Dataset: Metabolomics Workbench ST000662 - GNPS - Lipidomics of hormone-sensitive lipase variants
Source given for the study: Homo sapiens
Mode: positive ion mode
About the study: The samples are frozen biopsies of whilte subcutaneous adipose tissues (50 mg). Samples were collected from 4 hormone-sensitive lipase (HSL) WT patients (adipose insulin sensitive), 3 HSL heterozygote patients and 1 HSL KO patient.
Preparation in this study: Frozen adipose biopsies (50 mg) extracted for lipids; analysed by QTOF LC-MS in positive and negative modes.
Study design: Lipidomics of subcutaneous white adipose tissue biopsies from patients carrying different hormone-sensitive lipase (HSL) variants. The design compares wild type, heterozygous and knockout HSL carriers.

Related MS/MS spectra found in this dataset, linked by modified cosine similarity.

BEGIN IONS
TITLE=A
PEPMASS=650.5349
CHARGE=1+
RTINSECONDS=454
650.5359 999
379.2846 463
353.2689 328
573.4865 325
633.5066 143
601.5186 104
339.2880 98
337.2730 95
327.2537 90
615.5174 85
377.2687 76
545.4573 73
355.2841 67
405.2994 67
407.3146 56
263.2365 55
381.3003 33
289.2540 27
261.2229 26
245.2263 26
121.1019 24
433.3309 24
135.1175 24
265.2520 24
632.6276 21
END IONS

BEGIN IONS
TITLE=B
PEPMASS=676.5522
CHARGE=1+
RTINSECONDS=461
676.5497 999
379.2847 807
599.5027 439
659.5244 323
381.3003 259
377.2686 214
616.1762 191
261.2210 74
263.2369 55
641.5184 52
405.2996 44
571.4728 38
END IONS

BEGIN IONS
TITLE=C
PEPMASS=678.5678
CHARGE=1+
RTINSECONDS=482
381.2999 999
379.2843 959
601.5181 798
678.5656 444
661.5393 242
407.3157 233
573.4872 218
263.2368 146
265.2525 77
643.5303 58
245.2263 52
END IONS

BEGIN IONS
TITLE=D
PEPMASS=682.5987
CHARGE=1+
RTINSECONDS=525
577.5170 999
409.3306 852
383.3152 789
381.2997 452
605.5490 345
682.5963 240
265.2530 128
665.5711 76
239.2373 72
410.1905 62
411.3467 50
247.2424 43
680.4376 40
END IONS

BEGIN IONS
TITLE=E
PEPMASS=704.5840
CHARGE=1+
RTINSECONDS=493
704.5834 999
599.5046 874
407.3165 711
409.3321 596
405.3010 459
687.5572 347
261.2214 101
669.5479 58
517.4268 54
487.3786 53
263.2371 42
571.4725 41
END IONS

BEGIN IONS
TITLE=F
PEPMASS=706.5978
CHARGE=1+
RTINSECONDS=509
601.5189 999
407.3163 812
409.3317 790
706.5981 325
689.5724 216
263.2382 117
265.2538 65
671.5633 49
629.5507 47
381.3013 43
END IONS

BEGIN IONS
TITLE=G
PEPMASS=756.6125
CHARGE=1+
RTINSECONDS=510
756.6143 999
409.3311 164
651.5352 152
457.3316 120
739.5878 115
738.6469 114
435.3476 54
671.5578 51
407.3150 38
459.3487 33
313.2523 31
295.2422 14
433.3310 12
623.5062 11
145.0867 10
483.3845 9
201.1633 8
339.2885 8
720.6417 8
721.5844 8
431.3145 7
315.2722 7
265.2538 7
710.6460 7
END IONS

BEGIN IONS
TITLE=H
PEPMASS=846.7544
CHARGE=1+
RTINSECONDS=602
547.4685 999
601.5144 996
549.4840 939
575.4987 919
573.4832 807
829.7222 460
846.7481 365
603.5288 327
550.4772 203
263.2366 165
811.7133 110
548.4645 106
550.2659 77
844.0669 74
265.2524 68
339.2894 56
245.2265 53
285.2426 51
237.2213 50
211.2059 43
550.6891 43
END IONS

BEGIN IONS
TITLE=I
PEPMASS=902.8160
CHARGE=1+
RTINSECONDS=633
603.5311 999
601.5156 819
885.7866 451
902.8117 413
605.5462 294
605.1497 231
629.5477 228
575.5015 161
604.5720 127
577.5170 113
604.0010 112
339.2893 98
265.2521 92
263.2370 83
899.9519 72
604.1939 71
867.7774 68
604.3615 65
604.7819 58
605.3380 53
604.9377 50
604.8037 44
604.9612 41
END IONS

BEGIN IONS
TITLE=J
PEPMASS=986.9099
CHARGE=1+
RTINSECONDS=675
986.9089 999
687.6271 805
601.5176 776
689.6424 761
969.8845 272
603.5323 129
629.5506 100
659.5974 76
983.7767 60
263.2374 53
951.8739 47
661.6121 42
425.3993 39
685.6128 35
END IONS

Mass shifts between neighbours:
F - C: 28.0300 (+C2H4)
H - C: 168.1866 (+C12H24)
C - B: 2.0156 (+H2)
C - A: 28.0329 (+C2H4)
J - F: 280.3121 (+C20H40)
F - D: 23.9991 (+C2)
F - E: 2.0138 (+H2)
I - F: 196.2182 (+C14H28)
G - F: 50.0148 (+C4H2)

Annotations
C: Best ion formula, uncertain: C41H76NO6+.
F: C43H80NO6+; most likely C43H76O6 as [M+NH4]+. No structure assigned. Likely class: Glycerolipids. Estimated probability 0.99.
H: [M+NH4]+ of TG 50:3, C53H96O6 (rule-based lipid annotation). Sum composition; the individual chains are not resolved.
B: Best ion formula, uncertain: C41H74NO6+.
A: C39H72NO6+; most likely C39H68O6 as [M+NH4]+. No structure assigned. Likely class: Glycerolipids. Estimated probability 0.91.
J: triacylglycerol; TG 60:3; C63H116O6; [M+NH4]+.
D: triacylglycerol; TG 38:1; C41H76O6; [M+NH4]+.
E: Level 3: TG 40:4 | C43H74O6 | [M+NH4]+.
I: [M+NH4]+ of TG 54:3, C57H104O6 (rule-based lipid annotation).
G: Level 3: TG 44:6 | C47H78O6 | [M+NH4]+.
